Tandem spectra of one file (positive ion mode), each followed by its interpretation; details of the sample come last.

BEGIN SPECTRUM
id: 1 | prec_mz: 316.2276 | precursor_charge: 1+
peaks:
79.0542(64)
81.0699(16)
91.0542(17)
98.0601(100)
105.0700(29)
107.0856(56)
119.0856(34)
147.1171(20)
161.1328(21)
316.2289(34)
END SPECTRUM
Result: Ion formula C20H30NO2+; adduct and structure open. May be an in-source fragment. (p = 1.00). tR 8.0 min.
Peak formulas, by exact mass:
  316.2289 C20H30NO2+ (precursor)
  161.1328 C12H17+
  147.1171 C11H15+
  119.0856 C9H11+
  107.0856 C8H11+
  105.0700 C8H9+
  98.0601 C5H8NO+
  91.0542 C7H7+
  81.0699 C6H9+
  79.0542 C6H7+

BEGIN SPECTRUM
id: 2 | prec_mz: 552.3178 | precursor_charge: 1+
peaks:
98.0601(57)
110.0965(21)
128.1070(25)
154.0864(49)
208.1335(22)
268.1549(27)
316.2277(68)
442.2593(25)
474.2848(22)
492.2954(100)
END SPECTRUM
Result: Ion formula C29H46NO9+; adduct and structure open. (p = 1.00). tR 8.0 min.
Peak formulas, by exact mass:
  492.2954 C27H42NO7+
  474.2848 C27H40NO6+
  442.2593 C26H36NO5+
  316.2277 C20H30NO2+
  268.1549 C14H22NO4+
  208.1335 C12H18NO2+
  154.0864 C8H12NO2+
  128.1070 C7H14NO+
  110.0965 C7H12N+
  98.0601 C5H8NO+

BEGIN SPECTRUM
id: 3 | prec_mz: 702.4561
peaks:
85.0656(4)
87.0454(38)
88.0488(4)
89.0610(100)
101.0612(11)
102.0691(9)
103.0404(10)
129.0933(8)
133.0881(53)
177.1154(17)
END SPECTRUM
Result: Not annotated. tR 8.4 min.

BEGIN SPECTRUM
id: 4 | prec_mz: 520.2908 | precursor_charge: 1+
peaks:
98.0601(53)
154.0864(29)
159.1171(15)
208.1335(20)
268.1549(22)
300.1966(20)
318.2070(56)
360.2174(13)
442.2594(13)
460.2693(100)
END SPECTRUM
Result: Ion formula C28H42NO8+; adduct and structure open. (p = 1.00). tR 8.6 min.
Peak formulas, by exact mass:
  460.2693 C26H38NO6+
  442.2594 C26H36NO5+
  360.2174 C21H30NO4+
  318.2070 C19H28NO3+
  300.1966 C19H26NO2+
  268.1549 C14H22NO4+
  208.1335 C12H18NO2+
  159.1171 C12H15+
  154.0864 C8H12NO2+
  98.0601 C5H8NO+

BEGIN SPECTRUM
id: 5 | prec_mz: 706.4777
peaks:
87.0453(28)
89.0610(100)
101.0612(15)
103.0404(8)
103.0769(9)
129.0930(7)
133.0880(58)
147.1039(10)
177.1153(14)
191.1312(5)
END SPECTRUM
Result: Not annotated. tR 8.2 min.

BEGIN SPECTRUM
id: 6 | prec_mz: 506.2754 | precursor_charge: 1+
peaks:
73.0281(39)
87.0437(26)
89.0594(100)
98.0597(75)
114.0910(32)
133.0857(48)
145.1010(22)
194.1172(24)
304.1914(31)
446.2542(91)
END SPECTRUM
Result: Ion formula C27H40NO8+; adduct and structure open. (p = 1.00). tR 7.9 min.
Peak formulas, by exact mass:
  446.2542 C25H36NO6+
  304.1914 C18H26NO3+
  194.1172 C11H16NO2+
  145.1010 C11H13+
  114.0910 C6H12NO+
  98.0597 C5H8NO+
  87.0437 C4H7O2+
  73.0281 C3H5O2+

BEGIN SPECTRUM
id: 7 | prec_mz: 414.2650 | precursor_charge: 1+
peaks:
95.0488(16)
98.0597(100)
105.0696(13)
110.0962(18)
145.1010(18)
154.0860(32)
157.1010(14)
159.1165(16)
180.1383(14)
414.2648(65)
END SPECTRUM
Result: Ion formula C25H36NO4+; adduct and structure open. (p = 0.96). tR 8.5 min.
Peak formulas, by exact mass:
  414.2648 C25H36NO4+ (precursor)
  180.1383 C11H18NO+
  159.1165 C12H15+
  157.1010 C12H13+
  154.0860 C8H12NO2+
  145.1010 C11H13+
  110.0962 C7H12N+
  105.0696 C8H9+
  98.0597 C5H8NO+
  95.0488 C6H7O+

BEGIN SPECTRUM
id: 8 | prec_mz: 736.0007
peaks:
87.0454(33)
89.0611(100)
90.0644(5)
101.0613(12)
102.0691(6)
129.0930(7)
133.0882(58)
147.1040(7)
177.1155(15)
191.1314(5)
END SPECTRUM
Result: Unknown. tR 8.5 min.

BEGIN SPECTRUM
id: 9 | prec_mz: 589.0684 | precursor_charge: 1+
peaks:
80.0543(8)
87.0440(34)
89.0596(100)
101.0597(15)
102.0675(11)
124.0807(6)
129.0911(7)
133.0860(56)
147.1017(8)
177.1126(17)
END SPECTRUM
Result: Level 4: C22H20O19 | [M+H]+. tR 8.7 min.
Peak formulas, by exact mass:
  129.0911 C7H13O2+
  101.0597 C5H9O2+
  89.0596 C4H9O2+
  87.0440 C4H7O2+

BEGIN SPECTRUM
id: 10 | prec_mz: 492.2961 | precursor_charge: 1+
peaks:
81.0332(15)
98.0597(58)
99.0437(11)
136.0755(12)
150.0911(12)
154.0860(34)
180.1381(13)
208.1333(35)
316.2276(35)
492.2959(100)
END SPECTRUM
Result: Ion formula C27H42NO7+; adduct and structure open. May be an in-source fragment. (p = 1.00). tR 8.0 min.
Peak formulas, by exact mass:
  492.2959 C27H42NO7+ (precursor)
  316.2276 C20H30NO2+
  208.1333 C12H18NO2+
  180.1381 C11H18NO+
  154.0860 C8H12NO2+
  150.0911 C9H12NO+
  136.0755 C8H10NO+
  99.0437 C5H7O2+
  98.0597 C5H8NO+
  81.0332 C5H5O+

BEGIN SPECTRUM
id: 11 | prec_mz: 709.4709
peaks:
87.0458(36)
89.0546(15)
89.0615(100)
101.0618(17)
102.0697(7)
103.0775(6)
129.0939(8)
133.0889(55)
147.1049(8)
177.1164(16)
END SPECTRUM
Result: Unknown. tR 9.0 min.

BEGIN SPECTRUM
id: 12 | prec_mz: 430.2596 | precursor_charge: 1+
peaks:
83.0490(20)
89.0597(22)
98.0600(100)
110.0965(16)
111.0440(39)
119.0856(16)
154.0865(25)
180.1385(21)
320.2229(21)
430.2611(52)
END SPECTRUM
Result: Ion formula C25H36NO5+; adduct and structure open. (p = 1.00). tR 8.4 min.
Peak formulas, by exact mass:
  430.2611 C25H36NO5+ (precursor)
  320.2229 C19H30NO3+
  180.1385 C11H18NO+
  154.0865 C8H12NO2+
  119.0856 C9H11+
  111.0440 C6H7O2+
  110.0965 C7H12N+
  98.0600 C5H8NO+
  83.0490 C5H7O+

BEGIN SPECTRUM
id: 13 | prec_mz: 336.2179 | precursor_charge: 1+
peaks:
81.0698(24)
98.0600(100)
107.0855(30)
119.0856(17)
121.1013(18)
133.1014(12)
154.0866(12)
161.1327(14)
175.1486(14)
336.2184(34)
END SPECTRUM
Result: Ion formula C19H30NO4+; adduct and structure open. (p = 0.98). tR 8.1 min.
Peak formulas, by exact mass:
  336.2184 C19H30NO4+ (precursor)
  175.1486 C13H19+
  161.1327 C12H17+
  154.0866 C8H12NO2+
  121.1013 C9H13+
  119.0856 C9H11+
  107.0855 C8H11+
  98.0600 C5H8NO+
  81.0698 C6H9+

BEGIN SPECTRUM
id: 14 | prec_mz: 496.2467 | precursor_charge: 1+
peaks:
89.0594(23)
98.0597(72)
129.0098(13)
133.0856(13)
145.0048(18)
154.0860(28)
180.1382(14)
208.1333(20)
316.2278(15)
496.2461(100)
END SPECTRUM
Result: Precursor ion composition C25H39NO7P+; no structure assigned. tR 8.5 min.
Peak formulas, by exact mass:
  496.2461 C25H39NO7P+ (precursor)
  316.2278 C20H30NO2+
  208.1333 C12H18NO2+
  180.1382 C11H18NO+
  154.0860 C8H12NO2+
  145.0048 C5H6O3P+
  98.0597 C5H8NO+

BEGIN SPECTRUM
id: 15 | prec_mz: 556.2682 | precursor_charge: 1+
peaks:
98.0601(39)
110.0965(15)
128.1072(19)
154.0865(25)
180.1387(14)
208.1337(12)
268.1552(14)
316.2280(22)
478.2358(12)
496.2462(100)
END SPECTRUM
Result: Ion C28H43ClNO8+, likely [M+H]+ of C28H42ClNO8; structure open. (p = 0.91). tR 8.5 min.
Peak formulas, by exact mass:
  496.2462 C26H39ClNO6+
  478.2358 C26H37ClNO5+
  316.2280 C20H30NO2+
  268.1552 C14H22NO4+
  208.1337 C12H18NO2+
  180.1387 C11H18NO+
  154.0865 C8H12NO2+
  128.1072 C7H14NO+
  110.0965 C7H12N+
  98.0601 C5H8NO+
Possible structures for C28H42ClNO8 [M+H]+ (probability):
  Spliceostatin F, CC(=O)OC(C)C=CC(=O)NC1CC(C)C(CC=C(C)C=CC2CC(O)(CCl)CC(CC(=O)O)O2)OC1C (0.18)
  other (0.82)

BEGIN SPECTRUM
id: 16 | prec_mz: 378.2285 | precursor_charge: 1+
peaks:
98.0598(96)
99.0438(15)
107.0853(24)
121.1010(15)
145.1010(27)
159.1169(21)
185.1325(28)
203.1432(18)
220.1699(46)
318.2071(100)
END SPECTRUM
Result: Ion formula C21H32NO5+; adduct and structure open. (p = 0.99). tR 8.4 min.
Peak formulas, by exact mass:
  318.2071 C19H28NO3+
  220.1699 C14H22NO+
  203.1432 C14H19O+
  185.1325 C14H17+
  159.1169 C12H15+
  145.1010 C11H13+
  121.1010 C9H13+
  107.0853 C8H11+
  99.0438 C5H7O2+
  98.0598 C5H8NO+

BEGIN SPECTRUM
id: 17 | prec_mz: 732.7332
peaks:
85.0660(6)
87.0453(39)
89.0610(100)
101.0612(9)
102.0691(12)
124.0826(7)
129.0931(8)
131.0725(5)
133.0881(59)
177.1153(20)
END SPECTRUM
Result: No confident match or formula. tR 8.5 min.

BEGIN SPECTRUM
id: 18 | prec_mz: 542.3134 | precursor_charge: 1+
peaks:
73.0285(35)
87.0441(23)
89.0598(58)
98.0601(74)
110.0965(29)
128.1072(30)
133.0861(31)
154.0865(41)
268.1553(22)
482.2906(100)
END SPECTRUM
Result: Ion formula C31H44NO7+; adduct and structure open. (p = 0.97). tR 8.2 min.
Peak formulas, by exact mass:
  482.2906 C29H40NO5+
  268.1553 C14H22NO4+
  154.0865 C8H12NO2+
  128.1072 C7H14NO+
  110.0965 C7H12N+
  98.0601 C5H8NO+
  87.0441 C4H7O2+
  73.0285 C3H5O2+

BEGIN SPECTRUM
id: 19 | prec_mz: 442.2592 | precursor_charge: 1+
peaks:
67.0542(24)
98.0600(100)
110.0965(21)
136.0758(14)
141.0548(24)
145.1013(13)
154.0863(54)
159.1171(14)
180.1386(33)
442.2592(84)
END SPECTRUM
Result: Ion formula C26H36NO5+; adduct and structure open. (p = 0.98). tR 8.4 min.
Peak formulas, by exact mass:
  442.2592 C26H36NO5+ (precursor)
  180.1386 C11H18NO+
  159.1171 C12H15+
  154.0863 C8H12NO2+
  145.1013 C11H13+
  141.0548 C7H9O3+
  136.0758 C8H10NO+
  110.0965 C7H12N+
  98.0600 C5H8NO+
  67.0542 C5H7+

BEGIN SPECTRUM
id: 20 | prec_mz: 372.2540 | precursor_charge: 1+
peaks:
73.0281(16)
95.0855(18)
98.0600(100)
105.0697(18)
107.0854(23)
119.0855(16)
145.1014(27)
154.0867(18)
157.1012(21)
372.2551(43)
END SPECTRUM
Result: Ion formula C23H34NO3+; adduct and structure open. (p = 1.00). tR 8.4 min.
Peak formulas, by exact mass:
  372.2551 C23H34NO3+ (precursor)
  157.1012 C12H13+
  154.0867 C8H12NO2+
  145.1014 C11H13+
  119.0855 C9H11+
  107.0854 C8H11+
  105.0697 C8H9+
  98.0600 C5H8NO+
  95.0855 C7H11+
  73.0281 C3H5O2+

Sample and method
Species: Burkholderia
Mass spectrometer: Orbitrap ID-X
Method: Orbitrap ID-X LC-MS/MS
Extract: XAD resin
Title: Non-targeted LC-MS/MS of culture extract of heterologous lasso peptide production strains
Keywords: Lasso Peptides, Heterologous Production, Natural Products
